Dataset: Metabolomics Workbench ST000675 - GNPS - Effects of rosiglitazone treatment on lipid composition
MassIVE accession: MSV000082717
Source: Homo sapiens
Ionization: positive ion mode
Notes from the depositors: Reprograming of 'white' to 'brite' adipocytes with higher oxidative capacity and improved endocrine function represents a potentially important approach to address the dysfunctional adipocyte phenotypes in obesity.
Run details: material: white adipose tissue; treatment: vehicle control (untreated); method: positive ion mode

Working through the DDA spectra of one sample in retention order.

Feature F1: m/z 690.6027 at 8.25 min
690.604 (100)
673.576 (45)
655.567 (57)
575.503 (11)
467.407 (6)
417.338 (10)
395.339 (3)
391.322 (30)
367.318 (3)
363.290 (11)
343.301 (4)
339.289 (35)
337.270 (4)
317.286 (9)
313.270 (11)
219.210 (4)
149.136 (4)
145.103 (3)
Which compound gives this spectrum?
Fragments are those of a diacylglycerol. Mass fits DG 18:1_22:3, C43H76O5, as [M+NH4]+.
Peaks:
219.210 C16H27+
317.286 C22H37O+
339.289 C21H39O3+
343.301 C24H39O+
363.290 C23H39O3+
391.322 C25H43O3+
417.338 C27H45O3+
575.503 C37H67O4+
655.567 C43H75O4+ (H2O + NH3 lost)
673.576 C43H77O5+ (NH3 lost)
690.604 precursor

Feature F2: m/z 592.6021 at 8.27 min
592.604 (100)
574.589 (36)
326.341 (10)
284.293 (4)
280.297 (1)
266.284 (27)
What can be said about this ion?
Composition C39H78NO2+; not identified further. Class: Sphingolipids. (p = 1.00).
Peaks:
266.284 C18H36N+
284.293 C18H38NO+
326.341 C21H44NO+
574.589 C39H76NO+ (H2O lost)
592.604 precursor

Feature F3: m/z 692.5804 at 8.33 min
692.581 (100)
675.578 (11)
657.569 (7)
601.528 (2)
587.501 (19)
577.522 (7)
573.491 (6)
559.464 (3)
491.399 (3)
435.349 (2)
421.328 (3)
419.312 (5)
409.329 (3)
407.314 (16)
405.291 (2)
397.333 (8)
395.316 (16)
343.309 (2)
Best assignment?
Composition C42H78NO6+; not identified further. Class: Glycerolipids. (p = 0.91).
Peaks:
395.316 C24H43O4+
397.333 C24H45O4+
407.314 C25H43O4+
435.349 C27H47O4+
491.399 C30H53NO4+•
573.491 C37H65O4+
577.522 C37H69O4+
587.501 C38H67O4+
657.569 C42H75NO4+•
675.578 C42H77NO5+•
692.581 precursor

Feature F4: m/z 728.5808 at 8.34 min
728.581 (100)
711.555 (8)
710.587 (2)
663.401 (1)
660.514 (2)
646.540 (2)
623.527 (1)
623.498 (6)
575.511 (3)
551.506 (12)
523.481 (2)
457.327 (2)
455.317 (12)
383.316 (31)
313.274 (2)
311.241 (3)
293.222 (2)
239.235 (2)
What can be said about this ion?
C45H78NO6+; most likely C45H74O6 as [M+NH4]+. No structure assigned. Class: Glycerolipids. (p = 0.93).
Peaks:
313.274 C19H37O3+
383.316 C23H43O4+
455.317 C29H43O4+
551.506 C35H67O4+
646.540 C40H72NO5+ (C5H6O lost)
711.555 C45H75O6+ (NH3 lost)
728.581 precursor

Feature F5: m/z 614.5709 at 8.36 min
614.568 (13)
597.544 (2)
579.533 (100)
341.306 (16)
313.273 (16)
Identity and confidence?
Tentative composition C37H76NO5+.
Peaks:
313.273 C19H37O3+
341.306 C21H41O3+
579.533 C37H71O4+ (H2O + NH3 lost)
614.568 precursor

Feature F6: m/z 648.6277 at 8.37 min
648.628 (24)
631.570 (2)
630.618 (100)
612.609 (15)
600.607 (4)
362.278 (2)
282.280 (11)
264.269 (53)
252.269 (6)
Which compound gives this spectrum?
Lipid: Cer 18:1;O2/24:1 (C42H81NO3, [M+H]+).
Peaks:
252.269 C17H34N+
264.269 C18H34N+
282.280 C18H36NO+
612.609 C42H78NO+ (2 H2O lost)
630.618 C42H80NO2+ (H2O lost)
648.628 precursor

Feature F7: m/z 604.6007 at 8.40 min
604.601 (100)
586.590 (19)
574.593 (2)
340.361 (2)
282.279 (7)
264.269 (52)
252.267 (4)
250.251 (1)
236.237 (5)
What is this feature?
Composition C40H78NO2+; not identified further. (p = 1.00).
Peaks:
236.237 C16H30N+
264.269 C18H34N+
282.279 C18H36NO+
586.590 C40H76NO+ (H2O lost)
604.601 precursor

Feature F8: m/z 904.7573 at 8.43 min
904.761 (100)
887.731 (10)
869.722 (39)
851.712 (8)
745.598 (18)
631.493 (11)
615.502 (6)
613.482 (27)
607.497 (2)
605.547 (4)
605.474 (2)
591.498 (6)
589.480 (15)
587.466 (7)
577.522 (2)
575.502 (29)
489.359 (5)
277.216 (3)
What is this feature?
C55H102NO8+; most likely C55H98O8 as [M+NH4]+. No structure assigned. Class: Glycerolipids. (p = 0.96).
Peaks:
277.216 C18H29O2+
489.359 C30H49O5+
575.502 C37H67O4+
577.522 C37H69O4+
587.466 C37H63O5+
589.480 C37H65O5+
591.498 C37H67O5+
607.497 C37H67O6+
615.502 C39H67O5+
631.493 C39H67O6+
745.598 C46H81O7+
851.712 C55H95O6+ (2 H2O + NH3 lost)
869.722 C55H97O7+ (H2O + NH3 lost)
887.731 C55H99O8+ (NH3 lost)
904.761 precursor

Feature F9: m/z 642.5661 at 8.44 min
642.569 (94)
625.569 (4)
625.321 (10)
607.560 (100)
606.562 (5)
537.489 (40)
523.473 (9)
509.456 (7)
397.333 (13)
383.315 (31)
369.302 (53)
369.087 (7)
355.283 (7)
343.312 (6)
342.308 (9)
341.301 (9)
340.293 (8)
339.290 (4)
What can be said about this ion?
triacylglycerol; TG 35:0; C38H72O6; [M+NH4]+.
Peaks:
339.290 C21H39O3+
355.283 C21H39O4+
369.302 C22H41O4+
383.315 C23H43O4+
397.333 C24H45O4+
509.456 C32H61O4+
523.473 C33H63O4+
537.489 C34H65O4+
642.569 precursor

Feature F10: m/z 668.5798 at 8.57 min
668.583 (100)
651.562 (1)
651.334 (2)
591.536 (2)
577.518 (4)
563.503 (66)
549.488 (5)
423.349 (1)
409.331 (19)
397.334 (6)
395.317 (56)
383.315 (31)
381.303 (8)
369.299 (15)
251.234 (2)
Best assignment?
Tentative composition C40H78NO6+.
Peaks:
369.299 C22H41O4+
383.315 C23H43O4+
395.317 C24H43O4+
397.334 C24H45O4+
409.331 C25H45O4+
549.488 C35H65O4+
563.503 C36H67O4+
577.518 C37H69O4+ (C3H9NO2 lost)
668.583 precursor

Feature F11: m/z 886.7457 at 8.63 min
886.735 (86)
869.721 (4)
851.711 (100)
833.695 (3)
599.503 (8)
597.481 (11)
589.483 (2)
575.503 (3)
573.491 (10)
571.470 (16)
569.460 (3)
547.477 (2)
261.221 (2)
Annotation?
Tentative composition C55H100NO7+.
Peaks:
571.470 C37H63O4+
573.491 C37H65O4+
599.503 C39H67O4+
851.711 C55H95O6+ (H2O + NH3 lost)
869.721 C55H97O7+ (NH3 lost)

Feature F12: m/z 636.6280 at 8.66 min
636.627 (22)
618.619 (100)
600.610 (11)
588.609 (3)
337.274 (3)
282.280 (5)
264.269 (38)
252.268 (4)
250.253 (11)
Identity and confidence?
Fragments are those of a ceramide. Mass fits Cer 41:1;O2, C41H81NO3, as [M+H]+. Sum composition; the individual chains are not resolved.
Peaks:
250.253 C17H32N+
264.269 C18H34N+
282.280 C18H36NO+
600.610 C41H78NO+ (2 H2O lost)
618.619 C41H80NO2+ (H2O lost)
636.627 precursor

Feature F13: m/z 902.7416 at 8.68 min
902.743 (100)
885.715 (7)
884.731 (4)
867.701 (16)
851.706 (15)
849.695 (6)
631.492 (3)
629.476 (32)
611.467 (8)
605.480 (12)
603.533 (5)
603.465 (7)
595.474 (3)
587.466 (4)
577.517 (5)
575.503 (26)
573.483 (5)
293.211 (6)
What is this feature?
Composition C55H100NO8+; not identified further. (p = 0.92).
Peaks:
293.211 C18H29O3+
575.503 C37H67O4+
577.517 C37H69O4+
587.466 C37H63O5+
603.465 C37H63O6+
603.533 C39H71O4+
605.480 C37H65O6+
629.476 C39H65O6+
631.492 C39H67O6+
849.695 C55H93O6+ (2 H2O + NH3 lost)
884.731 C55H98NO7+ (H2O lost)
885.715 C55H97O8+ (NH3 lost)
902.743 precursor

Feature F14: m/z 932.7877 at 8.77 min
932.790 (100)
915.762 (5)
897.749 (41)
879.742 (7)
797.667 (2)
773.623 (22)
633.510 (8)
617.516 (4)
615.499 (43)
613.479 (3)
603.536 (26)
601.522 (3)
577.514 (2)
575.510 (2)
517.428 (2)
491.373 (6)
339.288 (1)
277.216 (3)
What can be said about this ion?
Tentative composition C57H106NO8+.
Peaks:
277.216 C18H29O2+
491.373 C30H51O5+
601.522 C39H69O4+
603.536 C39H71O4+
615.499 C39H67O5+
617.516 C39H69O5+
633.510 C39H69O6+
879.742 C57H99O6+ (2 H2O + NH3 lost)
915.762 C57H103O8+ (NH3 lost)
932.790 precursor

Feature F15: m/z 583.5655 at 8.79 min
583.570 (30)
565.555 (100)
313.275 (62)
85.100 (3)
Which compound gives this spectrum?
Composition C37H75O4+; not identified further. Class: Glycerolipids. (p = 1.00).
Peaks:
313.275 C19H37O3+
565.555 C37H73O3+ (H2O lost)
583.570 precursor

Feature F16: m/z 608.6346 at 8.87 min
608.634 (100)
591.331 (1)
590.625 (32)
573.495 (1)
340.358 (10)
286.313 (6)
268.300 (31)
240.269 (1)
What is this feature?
C40H82NO2+; most likely C40H81NO2 as [M+H]+. No structure assigned. Class: Fatty Acyls. (p = 1.00).
Structure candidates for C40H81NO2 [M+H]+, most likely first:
N-[(2S,3R)-3-hydroxyoctadecan-2-yl]docosanamide, CCCCCCCCCCCCCCCCCCCCCC(=O)NC(C)C(O)CCCCCCCCCCCCCCC: 30%
CCCCCCCCCCCCCCCCCCCCCC(=O)NC(CO)CCCCCCCCCCCCCCCC (in silico): 5%
something else: 65%
Peaks:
268.300 C18H38N+
340.358 C22H46NO+
590.625 C40H80NO+ (H2O lost)
608.634 precursor

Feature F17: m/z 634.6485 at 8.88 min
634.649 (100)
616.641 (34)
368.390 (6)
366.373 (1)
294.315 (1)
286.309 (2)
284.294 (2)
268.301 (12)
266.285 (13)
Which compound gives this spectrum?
Composition C42H84NO2+; not identified further. (p = 1.00).
Peaks:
266.285 C18H36N+
268.301 C18H38N+
284.294 C18H38NO+
368.390 C24H50NO+
616.641 C42H82NO+ (H2O lost)
634.649 precursor

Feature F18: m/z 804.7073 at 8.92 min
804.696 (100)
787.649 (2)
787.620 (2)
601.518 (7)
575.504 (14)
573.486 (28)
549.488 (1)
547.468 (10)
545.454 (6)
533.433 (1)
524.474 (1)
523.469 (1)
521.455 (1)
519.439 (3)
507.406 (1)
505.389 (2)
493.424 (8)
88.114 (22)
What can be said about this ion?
Composition C50H94NO6+; not identified further. Class: Glycerolipids. (p = 0.98).
Peaks:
493.424 C31H57O4+
505.389 C31H53O5+
507.406 C31H55O5+
519.439 C33H59O4+
521.455 C33H61O4+
545.454 C35H61O4+
549.488 C35H65O4+
573.486 C37H65O4+
575.504 C37H67O4+
601.518 C39H69O4+

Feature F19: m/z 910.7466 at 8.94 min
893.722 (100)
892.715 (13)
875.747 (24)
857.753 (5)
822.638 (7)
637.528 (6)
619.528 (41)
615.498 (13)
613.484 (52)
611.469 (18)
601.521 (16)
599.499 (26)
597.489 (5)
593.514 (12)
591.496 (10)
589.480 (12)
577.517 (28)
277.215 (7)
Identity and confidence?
Composition C55H101NNaO7+; not identified further. Another ion of the same compound would help confirm this. (p = 0.97).
Peaks:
599.499 C37H68NaO4+
611.469 C37H64NaO5+
893.722 C55H98NaO7+ (NH3 lost)

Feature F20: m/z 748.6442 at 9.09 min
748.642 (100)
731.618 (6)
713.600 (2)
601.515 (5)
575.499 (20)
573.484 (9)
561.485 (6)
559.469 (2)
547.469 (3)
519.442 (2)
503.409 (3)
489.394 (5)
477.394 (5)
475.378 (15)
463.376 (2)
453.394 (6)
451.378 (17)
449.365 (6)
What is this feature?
[M+NH4]+ of TG 43:3, C46H82O6 (rule-based lipid annotation).
Peaks:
449.365 C28H49O4+
451.378 C28H51O4+
453.394 C28H53O4+
463.376 C29H51O4+
475.378 C30H51O4+
477.394 C30H53O4+
489.394 C31H53O4+
503.409 C32H55O4+
519.442 C33H59O4+
547.469 C35H63O4+
561.485 C36H65O4+
731.618 C46H83O6+ (NH3 lost)
748.642 precursor

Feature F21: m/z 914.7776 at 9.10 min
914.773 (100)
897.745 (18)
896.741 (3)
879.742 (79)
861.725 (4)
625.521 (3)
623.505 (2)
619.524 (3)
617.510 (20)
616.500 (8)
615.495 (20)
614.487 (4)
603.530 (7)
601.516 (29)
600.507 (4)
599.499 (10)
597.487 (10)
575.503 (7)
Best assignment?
The ion is best explained as C57H104NO7+.
Peaks:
575.503 C37H67O4+
597.487 C39H65O4+
601.516 C39H69O4+
879.742 C57H99O6+ (H2O + NH3 lost)
914.773 precursor

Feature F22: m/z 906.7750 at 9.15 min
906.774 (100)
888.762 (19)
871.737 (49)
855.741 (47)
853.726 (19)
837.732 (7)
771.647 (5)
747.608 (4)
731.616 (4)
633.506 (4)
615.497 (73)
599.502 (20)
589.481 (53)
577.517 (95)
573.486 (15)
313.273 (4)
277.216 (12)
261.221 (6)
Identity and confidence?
Composition C55H104NO8+; not identified further. Class: Glycerolipids. (p = 1.00).
Peaks:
261.221 C18H29O+
277.216 C18H29O2+
313.273 C19H37O3+
573.486 C37H65O4+
577.517 C37H69O4+
589.481 C37H65O5+
731.616 C46H83O6+
853.726 C55H97O6+ (2 H2O + NH3 lost)
871.737 C55H99O7+ (H2O + NH3 lost)
888.762 C55H102NO7+ (H2O lost)
906.774 precursor

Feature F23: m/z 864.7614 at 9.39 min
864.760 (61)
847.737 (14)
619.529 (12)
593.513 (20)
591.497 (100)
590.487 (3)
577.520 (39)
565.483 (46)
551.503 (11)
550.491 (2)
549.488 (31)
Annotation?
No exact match. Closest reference: TG 49:1 ([M+NH4]+ 836.7702), shifted by +27.9949 (+CO). Formula C53H98O7, [M+NH4]+. Treat the relationship as a lead only.
Peaks:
549.488 C35H65O4+
551.503 C35H67O4+
565.483 C35H65O5+
577.520 C37H69O4+
591.497 C37H67O5+
593.513 C37H69O5+
619.529 C39H71O5+
864.760 precursor

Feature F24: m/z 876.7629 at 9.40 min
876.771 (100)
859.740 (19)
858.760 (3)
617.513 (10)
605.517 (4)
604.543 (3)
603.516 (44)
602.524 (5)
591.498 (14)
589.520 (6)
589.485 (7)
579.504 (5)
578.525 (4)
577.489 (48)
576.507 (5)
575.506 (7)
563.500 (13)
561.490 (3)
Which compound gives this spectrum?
Composition C54H102NO7+; not identified further. Class: Glycerolipids. (p = 0.95).
Peaks:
561.490 C36H65O4+
575.506 C37H67O4+
589.485 C37H65O5+
589.520 C38H69O4+
591.498 C37H67O5+
605.517 C38H69O5+
617.513 C39H69O5+
858.760 C54H100NO6+ (H2O lost)
859.740 C54H99O7+ (NH3 lost)
876.771 precursor

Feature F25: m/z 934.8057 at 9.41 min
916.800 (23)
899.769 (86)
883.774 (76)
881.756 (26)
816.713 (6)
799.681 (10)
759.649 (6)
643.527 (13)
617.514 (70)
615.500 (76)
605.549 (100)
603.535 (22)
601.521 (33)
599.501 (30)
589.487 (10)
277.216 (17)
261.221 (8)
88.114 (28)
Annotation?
Composition C57H108NO8+; not identified further. (p = 0.95).
Peaks:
261.221 C18H29O+
277.216 C18H29O2+
589.487 C37H65O5+
601.521 C39H69O4+
603.535 C39H71O4+
605.549 C39H73O4+
617.514 C39H69O5+
759.649 C48H87O6+
816.713 C51H94NO6+
881.756 C57H101O6+ (2 H2O + NH3 lost)
899.769 C57H103O7+ (H2O + NH3 lost)
916.800 C57H106NO7+ (H2O lost)

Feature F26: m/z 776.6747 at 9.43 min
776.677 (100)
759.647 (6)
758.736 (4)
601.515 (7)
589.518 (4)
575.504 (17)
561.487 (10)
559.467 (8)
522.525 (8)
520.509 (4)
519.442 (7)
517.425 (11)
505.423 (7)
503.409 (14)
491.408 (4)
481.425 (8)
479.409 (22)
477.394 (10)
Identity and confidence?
Composition C48H90NO6+; not identified further. Class: Glycerolipids. (p = 0.99).
Peaks:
477.394 C30H53O4+
479.409 C30H55O4+
481.425 C30H57O4+
491.408 C31H55O4+
503.409 C32H55O4+
505.423 C32H57O4+
517.425 C33H57O4+
519.442 C33H59O4+
520.509 C34H66NO2+
522.525 C34H68NO2+
561.487 C36H65O4+
575.504 C37H67O4+
589.518 C38H69O4+
759.647 C48H87O6+ (NH3 lost)
776.677 precursor

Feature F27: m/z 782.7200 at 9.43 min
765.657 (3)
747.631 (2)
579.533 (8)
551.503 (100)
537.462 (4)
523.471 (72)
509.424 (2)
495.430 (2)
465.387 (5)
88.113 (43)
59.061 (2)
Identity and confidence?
Composition C48H96NO6+; not identified further. Class: Glycerolipids. (p = 1.00).
Peaks:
523.471 C33H63O4+
551.503 C35H67O4+
579.533 C37H71O4+

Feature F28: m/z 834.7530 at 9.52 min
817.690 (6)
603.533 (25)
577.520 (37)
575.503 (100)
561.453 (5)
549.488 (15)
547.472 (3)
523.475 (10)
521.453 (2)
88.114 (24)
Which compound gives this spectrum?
Composition C52H100NO6+; not identified further. Class: Glycerolipids. (p = 0.92).
Peaks:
523.475 C33H63O4+
549.488 C35H65O4+
575.503 C37H67O4+
577.520 C37H69O4+
603.533 C39H71O4+

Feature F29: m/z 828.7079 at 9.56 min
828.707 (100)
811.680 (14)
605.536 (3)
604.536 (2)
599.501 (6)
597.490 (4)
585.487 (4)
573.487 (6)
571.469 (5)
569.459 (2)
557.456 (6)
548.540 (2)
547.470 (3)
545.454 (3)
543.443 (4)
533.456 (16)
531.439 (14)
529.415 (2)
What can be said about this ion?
Level 3: TG 49:5 | C52H90O6 | [M+NH4]+.
Peaks:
529.415 C33H55NO4+•
531.439 C34H59O4+
533.456 C34H61O4+
543.443 C35H59O4+
545.454 C35H61O4+
547.470 C35H63O4+
548.540 C36H70NO2+
557.456 C36H61O4+
569.459 C37H61O4+
573.487 C37H65O4+
585.487 C38H65O4+
597.490 C39H65O4+
599.501 C39H67O4+
605.536 C38H71NO4+•
811.680 C52H91O6+ (NH3 lost)
828.707 precursor
